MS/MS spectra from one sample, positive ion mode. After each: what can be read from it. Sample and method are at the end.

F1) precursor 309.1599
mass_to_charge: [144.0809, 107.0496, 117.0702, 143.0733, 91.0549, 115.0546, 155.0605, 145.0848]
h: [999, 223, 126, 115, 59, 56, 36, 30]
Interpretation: Likely formula C19H20N2O2 ([M+H]+, ion C19H21N2O2+). Likely class: Indoles and derivatives. RT = 252 s CE 60.
Possible structures for C19H20N2O2 [M+H]+ (probability): 3-(4-hydroxyphenyl)-N-[2-(1H-indol-3-yl)ethyl]propanamide, O=C(CCc1ccc(O)cc1)NCCc1c[nH]c2ccccc12 (in silico) 17%; other 83%
Peak assignments: 144.0809: C10H10N+ loss of C9H11NO2; 143.0733: C10H9N+•; 117.0702: C9H9+ loss of C10H12N2O2; 115.0546: C9H7+ loss of C10H14N2O2; 107.0496: C7H7O+; 91.0549: C7H7+

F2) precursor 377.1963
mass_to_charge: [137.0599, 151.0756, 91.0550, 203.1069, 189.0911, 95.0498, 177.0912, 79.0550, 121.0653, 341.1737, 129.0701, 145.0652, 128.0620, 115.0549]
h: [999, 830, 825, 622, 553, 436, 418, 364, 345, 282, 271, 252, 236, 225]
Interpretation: Likely formula C21H28O6 ([M+H]+, ion C21H29O6+). RT = 257 s CE 60.
Possible structures for C21H28O6 [M+H]+ (probability): 1,2-bis(3,4-dimethoxyphenyl)pentane-1,5-diol, COc1ccc(C(O)C(CCCO)c2ccc(OC)c(OC)c2)cc1OC 15%; other 85%
Peak assignments: 203.1069: C13H15O2+ loss of C8H14O4; 189.0911: C12H13O2+ loss of C9H16O4; 177.0912: C11H13O2+; 151.0756: C9H11O2+; 145.0652: C10H9O+; 137.0599: C8H9O2+; 129.0701: C10H9+; 128.0620: C10H8+•; 121.0653: C8H9O+; 115.0549: C9H7+; 95.0498: C6H7O+; 91.0550: C7H7+; 79.0550: C6H7+

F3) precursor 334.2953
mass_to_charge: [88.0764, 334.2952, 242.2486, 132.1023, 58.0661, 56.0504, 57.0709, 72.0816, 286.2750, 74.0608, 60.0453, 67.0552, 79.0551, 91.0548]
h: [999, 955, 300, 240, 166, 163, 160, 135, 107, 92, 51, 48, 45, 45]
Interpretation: The ion is C18H40NO4+. Likely class: Organonitrogen compounds. RT = 265 s CE 60.
Peak assignments: 334.2952: C18H40NO4+ (precursor); 286.2750: C17H36NO2+ loss of CH4O2; 242.2486: C15H32NO+ loss of C3H8O3; 132.1023: C6H14NO2+; 91.0548: C7H7+; 88.0764: C4H10NO+; 79.0551: C6H7+; 74.0608: C3H8NO+; 72.0816: C4H10N+; 67.0552: C5H7+; 60.0453: C2H6NO+; 58.0661: C3H8N+; 57.0709: C4H9+; 56.0504: C3H6N+

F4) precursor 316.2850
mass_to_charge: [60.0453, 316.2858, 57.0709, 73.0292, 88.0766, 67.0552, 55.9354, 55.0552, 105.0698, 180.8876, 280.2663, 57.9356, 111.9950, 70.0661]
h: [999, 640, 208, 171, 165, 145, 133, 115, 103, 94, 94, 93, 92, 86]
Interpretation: The ion is C18H38NO3+. RT = 294 s CE 60.
Possible structures for C18H34O3 [M+NH4]+ (probability): FA 18:1+1O, CCCCCCCCC1OC1CCCCCCCC(=O)O 12%; other 88%
Peak assignments: 316.2858: C18H38NO3+ (precursor); 105.0698: C8H9+; 88.0766: C4H10NO+; 73.0292: C3H5O2+; 70.0661: C4H8N+; 67.0552: C5H7+; 60.0453: C2H6NO+; 57.0709: C4H9+; 55.0552: C4H7+

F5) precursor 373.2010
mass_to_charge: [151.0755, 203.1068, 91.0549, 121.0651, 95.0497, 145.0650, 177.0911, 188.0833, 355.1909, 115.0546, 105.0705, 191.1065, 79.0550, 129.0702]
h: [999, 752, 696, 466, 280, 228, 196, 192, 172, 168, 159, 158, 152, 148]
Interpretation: The ion is C22H29O5+. RT = 314 s CE 60.
Peak assignments: 203.1068: C13H15O2+ loss of C9H14O3; 188.0833: C12H12O2+•; 177.0911: C11H13O2+ loss of C11H16O3; 151.0755: C9H11O2+; 145.0650: C10H9O+; 129.0702: C10H9+; 121.0651: C8H9O+; 115.0546: C9H7+; 105.0705: C8H9+; 95.0497: C6H7O+; 91.0549: C7H7+; 79.0550: C6H7+

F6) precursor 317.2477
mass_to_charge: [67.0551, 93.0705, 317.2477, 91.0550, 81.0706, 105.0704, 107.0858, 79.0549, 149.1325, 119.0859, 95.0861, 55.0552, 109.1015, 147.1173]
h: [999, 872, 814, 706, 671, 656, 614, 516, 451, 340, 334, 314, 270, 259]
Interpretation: Level 3: related to the [M+H]+ ion of 2-Androstenone, CC12CCC3C(CCC4CC=CCC43C)C1CCC2=O, with +C2H4O (+44.0262 Da). 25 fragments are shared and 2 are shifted. That gives C21H32O2 ([M+H]+). The link is tentative. RT = 324 s CE 60.
Peak assignments: 317.2477: C21H33O2+ (precursor); 149.1325: C11H17+ loss of C10H16O2; 147.1173: C11H15+ loss of C10H18O2; 119.0859: C9H11+ loss of C12H22O2; 109.1015: C8H13+; 107.0858: C8H11+; 105.0704: C8H9+; 95.0861: C7H11+; 93.0705: C7H9+; 91.0550: C7H7+; 81.0706: C6H9+; 79.0549: C6H7+; 67.0551: C5H7+; 55.0552: C4H7+

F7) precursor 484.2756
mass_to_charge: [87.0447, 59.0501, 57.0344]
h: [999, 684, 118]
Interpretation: No annotation. RT = 346 s CE 60.

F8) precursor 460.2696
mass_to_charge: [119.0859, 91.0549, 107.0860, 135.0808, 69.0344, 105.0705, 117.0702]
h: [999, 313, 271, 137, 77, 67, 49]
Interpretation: Formula only (level 4): ion C26H38NO6+; adduct uncertain. RT = 368 s CE 60.
Peak assignments: 135.0808: C9H11O+; 119.0859: C9H11+; 117.0702: C9H9+; 107.0860: C8H11+; 105.0705: C8H9+; 91.0549: C7H7+; 69.0344: C4H5O+

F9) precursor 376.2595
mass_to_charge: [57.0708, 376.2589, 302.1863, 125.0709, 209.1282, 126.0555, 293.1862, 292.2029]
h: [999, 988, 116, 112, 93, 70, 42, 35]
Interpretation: Unassigned. RT = 381 s CE 60.

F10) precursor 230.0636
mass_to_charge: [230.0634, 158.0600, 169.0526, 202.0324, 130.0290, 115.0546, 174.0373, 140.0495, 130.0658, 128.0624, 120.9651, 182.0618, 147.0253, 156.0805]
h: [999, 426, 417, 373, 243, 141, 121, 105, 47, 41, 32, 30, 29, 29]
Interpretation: The ion is C13H12NOS+. RT = 390 s CE 60.
Peak assignments: 230.0634: C13H12NOS+ (precursor); 202.0324: C11H8NOS+ loss of C2H4; 182.0618: C12H8NO+ loss of CH4S; 174.0373: C10H8NS+ loss of C3H4O; 169.0526: C11H7NO+•; 158.0600: C10H8NO+ loss of C3H4S; 140.0495: C10H6N+ loss of C3H6OS; 130.0658: C9H8N+ loss of C4H4OS; 115.0546: C9H7+ loss of C4H5NOS

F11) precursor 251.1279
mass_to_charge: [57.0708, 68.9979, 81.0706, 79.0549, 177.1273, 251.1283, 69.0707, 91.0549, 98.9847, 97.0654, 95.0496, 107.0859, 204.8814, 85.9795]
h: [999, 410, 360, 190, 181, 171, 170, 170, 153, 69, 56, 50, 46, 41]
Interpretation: Likely formula C14H18O4 ([M+H]+, ion C14H19O4+). RT = 396 s CE 60.
Possible structures for C14H18O4 [M+H]+ (probability): 3,6-ditert-butylfuro[3,2-b]furan-2,5-dione, CC(C)(C)C1=C2OC(=O)C(C(C)(C)C)=C2OC1=O 7%; 1,4-ditert-butylfuro[3,4-c]furan-3,6-dione, CC(C)(C)C1=C2C(=O)OC(C(C)(C)C)=C2C(=O)O1 7%; C=CC1(C)COC(=O)C12OC(C(C)CC)=CC2=O 6%; other 80%
Peak assignments: 251.1283: C14H19O4+ (precursor); 177.1273: C12H17O+ loss of C2H2O3; 107.0859: C8H11+ loss of C6H8O4; 97.0654: C6H9O+ loss of C8H10O3; 95.0496: C6H7O+ loss of C8H12O3; 91.0549: C7H7+ loss of C7H12O4; 81.0706: C6H9+ loss of C8H10O4; 79.0549: C6H7+ loss of C8H12O4; 69.0707: C5H9+ loss of C9H10O4; 68.9979: C3HO2+ loss of C11H18O2; 57.0708: C4H9+ loss of C10H10O4

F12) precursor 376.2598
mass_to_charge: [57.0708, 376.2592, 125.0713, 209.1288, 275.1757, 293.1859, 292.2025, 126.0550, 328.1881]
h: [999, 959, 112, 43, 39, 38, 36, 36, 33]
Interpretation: No annotation. RT = 403 s CE 60.

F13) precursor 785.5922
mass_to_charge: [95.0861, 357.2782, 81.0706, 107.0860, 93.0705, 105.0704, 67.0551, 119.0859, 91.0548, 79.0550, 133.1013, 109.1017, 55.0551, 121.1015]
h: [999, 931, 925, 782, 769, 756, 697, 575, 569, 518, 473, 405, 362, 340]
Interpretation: The ion is C48H81O8+. Likely class: Steroids and steroid derivatives. RT = 407 s CE 60.
Possible structures for C24H40O4 [2M+H]+ (probability): Deoxycholic acid, CC(CCC(=O)O)C1CCC2C3CCC4CC(O)CCC4(C)C3CC(O)C12C 30%; ChenoDeoxyCholic acid, CC(CCC(=O)O)C1CCC2C3C(O)CC4CC(O)CCC4(C)C3CCC12C 4%; other 66%
Peak assignments: 133.1013: C10H13+; 121.1015: C9H13+; 119.0859: C9H11+; 109.1017: C8H13+; 107.0860: C8H11+; 105.0704: C8H9+; 95.0861: C7H11+; 93.0705: C7H9+; 91.0548: C7H7+; 81.0706: C6H9+; 79.0550: C6H7+; 67.0551: C5H7+; 55.0551: C4H7+

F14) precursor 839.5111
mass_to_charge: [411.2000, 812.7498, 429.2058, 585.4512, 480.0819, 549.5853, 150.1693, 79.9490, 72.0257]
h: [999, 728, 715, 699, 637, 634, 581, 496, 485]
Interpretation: Not annotated. RT = 411 s CE 60.

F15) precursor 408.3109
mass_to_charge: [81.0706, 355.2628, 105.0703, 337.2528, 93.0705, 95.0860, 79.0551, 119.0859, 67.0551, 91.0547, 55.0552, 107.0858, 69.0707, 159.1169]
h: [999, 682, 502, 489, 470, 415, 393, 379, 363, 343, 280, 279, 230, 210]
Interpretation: Likely formula C24H38O4 ([M+NH4]+, ion C24H42NO4+). Likely class: Steroids and steroid derivatives. RT = 414 s CE 60.
Possible structures for C24H38O4 [M+NH4]+ (probability): Apocholic acid, CC(CCC(=O)O)C1CCC2=C3CCC4CC(O)CCC4(C)C3CC(O)C21C 30%; 7alpha-hydroxy-3-oxo-5beta-cholan-24-oate, CC(CCC(=O)O)C1CCC2C3C(O)CC4CC(=O)CCC4(C)C3CCC12C 15%; other 55%
Peak assignments: 159.1169: C12H15+; 119.0859: C9H11+; 107.0858: C8H11+; 105.0703: C8H9+; 95.0860: C7H11+; 93.0705: C7H9+; 91.0547: C7H7+; 81.0706: C6H9+; 79.0551: C6H7+; 69.0707: C5H9+; 67.0551: C5H7+; 55.0552: C4H7+

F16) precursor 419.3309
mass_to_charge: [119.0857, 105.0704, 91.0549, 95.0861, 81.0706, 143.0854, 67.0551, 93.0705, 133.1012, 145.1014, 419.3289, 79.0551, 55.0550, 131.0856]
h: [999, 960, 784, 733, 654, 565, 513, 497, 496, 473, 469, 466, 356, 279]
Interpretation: The ion is C30H43O+. RT = 420 s CE 60.
Peak assignments: 419.3289: C30H43O+ (precursor); 145.1014: C11H13+; 143.0854: C11H11+; 133.1012: C10H13+; 131.0856: C10H11+; 119.0857: C9H11+; 105.0704: C8H9+; 95.0861: C7H11+; 93.0705: C7H9+; 91.0549: C7H7+; 81.0706: C6H9+; 79.0551: C6H7+; 67.0551: C5H7+; 55.0550: C4H7+

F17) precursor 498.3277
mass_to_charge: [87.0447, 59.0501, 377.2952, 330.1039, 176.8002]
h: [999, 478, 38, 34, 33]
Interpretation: No confident match or formula. RT = 420 s CE 60.

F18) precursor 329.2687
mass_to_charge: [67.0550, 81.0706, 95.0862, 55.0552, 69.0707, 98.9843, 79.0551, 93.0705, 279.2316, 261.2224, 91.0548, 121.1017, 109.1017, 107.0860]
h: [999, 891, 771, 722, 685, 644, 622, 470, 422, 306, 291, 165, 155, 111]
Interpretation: Likely formula C19H36O4 ([M+H]+, ion C19H37O4+). RT = 448 s CE 60.
Peak assignments: 261.2224: C18H29O+ loss of CH8O3; 121.1017: C9H13+; 109.1017: C8H13+; 107.0860: C8H11+; 95.0862: C7H11+; 93.0705: C7H9+; 91.0548: C7H7+; 81.0706: C6H9+; 79.0551: C6H7+; 69.0707: C5H9+; 67.0550: C5H7+; 55.0552: C4H7+

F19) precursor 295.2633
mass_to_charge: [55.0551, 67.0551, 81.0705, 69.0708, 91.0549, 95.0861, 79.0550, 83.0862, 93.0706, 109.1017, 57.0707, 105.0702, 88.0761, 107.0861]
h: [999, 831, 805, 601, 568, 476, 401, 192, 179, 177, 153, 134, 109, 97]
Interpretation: The ion is C19H35O2+. Another ion of the same compound would help confirm this. RT = 457 s CE 60.
Peak assignments: 109.1017: C8H13+ loss of C11H22O2; 107.0861: C8H11+ loss of C11H24O2; 105.0702: C8H9+ loss of C11H26O2; 95.0861: C7H11+; 93.0706: C7H9+; 91.0549: C7H7+; 83.0862: C6H11+; 81.0705: C6H9+; 79.0550: C6H7+; 69.0708: C5H9+; 67.0551: C5H7+; 57.0707: C4H9+; 55.0551: C4H7+

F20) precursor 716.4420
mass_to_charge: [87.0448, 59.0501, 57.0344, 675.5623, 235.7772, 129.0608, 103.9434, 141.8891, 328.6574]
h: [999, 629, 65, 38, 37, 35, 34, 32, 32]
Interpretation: No annotation. RT = 475 s CE 60.

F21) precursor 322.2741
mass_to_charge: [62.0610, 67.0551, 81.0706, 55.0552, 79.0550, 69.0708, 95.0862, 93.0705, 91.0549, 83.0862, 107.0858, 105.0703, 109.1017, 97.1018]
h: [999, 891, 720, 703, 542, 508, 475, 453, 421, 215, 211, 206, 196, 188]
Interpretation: Level 3: NAE 18:3 | C20H35NO2 | [M+H]+. RT = 488 s CE 60.
Peak assignments: 109.1017: C8H13+; 107.0858: C8H11+; 105.0703: C8H9+; 97.1018: C7H13+; 95.0862: C7H11+; 93.0705: C7H9+; 91.0549: C7H7+; 83.0862: C6H11+; 81.0706: C6H9+; 79.0550: C6H7+; 69.0708: C5H9+; 67.0551: C5H7+; 62.0610: C2H8NO+; 55.0552: C4H7+

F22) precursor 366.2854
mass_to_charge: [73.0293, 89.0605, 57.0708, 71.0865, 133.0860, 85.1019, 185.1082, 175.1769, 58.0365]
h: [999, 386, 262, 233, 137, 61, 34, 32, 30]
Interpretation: Likely formula C18H36O6 ([M+NH4]+, ion C18H40NO6+). RT = 509 s CE 60.
Peak assignments: 133.0860: C6H13O3+; 89.0605: C4H9O2+; 85.1019: C6H13+; 73.0293: C3H5O2+; 71.0865: C5H11+; 57.0708: C4H9+

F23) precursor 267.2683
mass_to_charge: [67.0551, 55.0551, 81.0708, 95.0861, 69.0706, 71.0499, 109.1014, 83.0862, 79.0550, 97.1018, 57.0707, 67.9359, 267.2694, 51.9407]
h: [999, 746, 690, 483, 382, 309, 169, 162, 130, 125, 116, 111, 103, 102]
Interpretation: Likely formula C18H34O ([M+H]+, ion C18H35O+). RT = 516 s CE 60.
Peak assignments: 267.2694: C18H35O+ (precursor); 109.1014: C8H13+ loss of C10H22O; 97.1018: C7H13+ loss of C11H22O; 95.0861: C7H11+ loss of C11H24O; 83.0862: C6H11+ loss of C12H24O; 81.0708: C6H9+ loss of C12H26O; 79.0550: C6H7+ loss of C12H28O; 71.0499: C4H7O+ loss of C14H28; 69.0706: C5H9+ loss of C13H26O; 67.0551: C5H7+; 57.0707: C4H9+; 55.0551: C4H7+

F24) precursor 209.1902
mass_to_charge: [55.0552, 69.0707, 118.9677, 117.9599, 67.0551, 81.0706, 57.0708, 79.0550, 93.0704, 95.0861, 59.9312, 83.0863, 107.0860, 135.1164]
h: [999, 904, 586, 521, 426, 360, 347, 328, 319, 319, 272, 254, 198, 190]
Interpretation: The ion is C14H25O+. RT = 531 s CE 60.
Peak assignments: 107.0860: C8H11+ loss of C6H14O; 95.0861: C7H11+ loss of C7H14O; 93.0704: C7H9+ loss of C7H16O; 83.0863: C6H11+ loss of C8H14O; 81.0706: C6H9+ loss of C8H16O; 79.0550: C6H7+ loss of C8H18O; 69.0707: C5H9+ loss of C9H16O; 67.0551: C5H7+ loss of C9H18O; 57.0708: C4H9+ loss of C10H16O; 55.0552: C4H7+ loss of C10H18O

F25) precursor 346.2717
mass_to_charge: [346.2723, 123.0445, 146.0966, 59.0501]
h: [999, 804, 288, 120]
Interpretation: [M+Na]+ of NAE 18:2, C20H37NO2. Another ion of the same compound would help confirm this. RT = 540 s CE 60.
Peak assignments: 346.2723: C20H37NNaO2+ (precursor); 146.0966: C10H12N+; 123.0445: C7H7O2+; 59.0501: C3H7O+

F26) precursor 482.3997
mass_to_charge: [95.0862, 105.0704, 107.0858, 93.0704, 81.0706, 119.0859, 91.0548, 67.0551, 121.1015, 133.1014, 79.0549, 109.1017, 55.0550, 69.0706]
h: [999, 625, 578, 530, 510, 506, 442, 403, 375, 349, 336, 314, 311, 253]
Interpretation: The ion is C32H52NO2+. Another ion of the same compound would help confirm this. RT = 563 s CE 60.
Peak assignments: 133.1014: C10H13+; 121.1015: C9H13+; 119.0859: C9H11+; 109.1017: C8H13+; 107.0858: C8H11+; 105.0704: C8H9+; 95.0862: C7H11+; 93.0704: C7H9+; 91.0548: C7H7+; 81.0706: C6H9+; 79.0549: C6H7+; 69.0706: C5H9+; 67.0551: C5H7+; 55.0550: C4H7+

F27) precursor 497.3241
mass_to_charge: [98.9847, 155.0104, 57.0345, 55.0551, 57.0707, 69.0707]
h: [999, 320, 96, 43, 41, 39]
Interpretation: [M+H]+ of LPG O-18:1, C24H49O8P. RT = 571 s CE 60.
Peak assignments: 155.0104: C3H8O5P+; 98.9847: H4O4P+; 57.0707: C4H9+; 57.0345: C3H5O+; 55.0551: C4H7+

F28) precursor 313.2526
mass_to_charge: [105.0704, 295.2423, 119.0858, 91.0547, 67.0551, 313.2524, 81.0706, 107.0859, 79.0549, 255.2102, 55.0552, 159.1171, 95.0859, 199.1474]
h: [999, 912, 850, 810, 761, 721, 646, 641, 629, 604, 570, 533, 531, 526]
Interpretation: The ion is C22H33O+. RT = 587 s CE 60.
Peak assignments: 313.2524: C22H33O+ (precursor); 159.1171: C12H15+ loss of C10H18O; 119.0858: C9H11+ loss of C13H22O; 107.0859: C8H11+; 105.0704: C8H9+; 95.0859: C7H11+; 91.0547: C7H7+; 81.0706: C6H9+; 79.0549: C6H7+; 67.0551: C5H7+; 55.0552: C4H7+

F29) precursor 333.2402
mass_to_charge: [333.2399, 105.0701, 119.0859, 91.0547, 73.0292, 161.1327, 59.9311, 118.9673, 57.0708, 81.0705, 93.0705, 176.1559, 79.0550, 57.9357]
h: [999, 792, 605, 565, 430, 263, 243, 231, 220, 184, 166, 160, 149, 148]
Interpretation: The ion is C19H34NaO3+. Another ion of the same compound would help confirm this. RT = 623 s CE 60.
Peak assignments: 333.2399: C19H34NaO3+ (precursor); 161.1327: C12H17+ loss of C7H17NaO3; 119.0859: C9H11+; 105.0701: C8H9+; 93.0705: C7H9+; 91.0547: C7H7+; 81.0705: C6H9+; 79.0550: C6H7+; 73.0292: C3H5O2+; 57.0708: C4H9+

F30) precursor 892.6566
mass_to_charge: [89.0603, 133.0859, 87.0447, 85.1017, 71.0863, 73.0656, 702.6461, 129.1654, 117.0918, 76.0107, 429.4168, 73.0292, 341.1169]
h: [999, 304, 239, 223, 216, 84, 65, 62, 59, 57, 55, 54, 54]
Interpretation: Likely formula C44H90O16 ([M+NH4]+, ion C44H94NO16+). Likely class: Organooxygen compounds. RT = 644 s CE 60.
Possible structures for C44H90O16 [M+NH4]+ (probability): CCCCCCCCCCCCCCOCCOCCOCCOCCOCCOCCOCCOCCOCCOCCOCCOCCOCCOCCOCCO 48%; other 52%
Peak assignments: 133.0859: C6H13O3+; 129.1654: C9H21+; 117.0918: C6H13O2+; 89.0603: C4H9O2+; 87.0447: C4H7O2+; 85.1017: C6H13+; 73.0656: C4H9O+; 73.0292: C3H5O2+; 71.0863: C5H11+

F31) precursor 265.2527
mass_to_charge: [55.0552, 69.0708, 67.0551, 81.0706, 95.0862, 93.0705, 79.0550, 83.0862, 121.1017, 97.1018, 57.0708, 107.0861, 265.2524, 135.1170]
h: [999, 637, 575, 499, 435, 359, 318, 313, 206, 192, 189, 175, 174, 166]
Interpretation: The ion is C18H33O+. RT = 646 s CE 60.
Peak assignments: 265.2524: C18H33O+ (precursor); 135.1170: C10H15+ loss of C8H18O; 121.1017: C9H13+ loss of C9H20O; 107.0861: C8H11+ loss of C10H22O; 97.1018: C7H13+ loss of C11H20O; 95.0862: C7H11+ loss of C11H22O; 93.0705: C7H9+ loss of C11H24O; 83.0862: C6H11+ loss of C12H22O; 81.0706: C6H9+ loss of C12H24O; 79.0550: C6H7+ loss of C12H26O; 69.0708: C5H9+ loss of C13H24O; 67.0551: C5H7+ loss of C13H26O; 57.0708: C4H9+; 55.0552: C4H7+

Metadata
Species: Rattus norvegicus
Instrument: Thermo Q Exactive Orbitrap
Health: CCl4-induced liver fibrosis
Material: feces
Treatment: normal saline (CCl4 model control)
Time: 2 weeks
This injection: concentration: 0.90%; chromatography: Reversed phase; ACQUITY UPLC HSS T3 (100 x 2.1mm, 1.8um)
Dataset: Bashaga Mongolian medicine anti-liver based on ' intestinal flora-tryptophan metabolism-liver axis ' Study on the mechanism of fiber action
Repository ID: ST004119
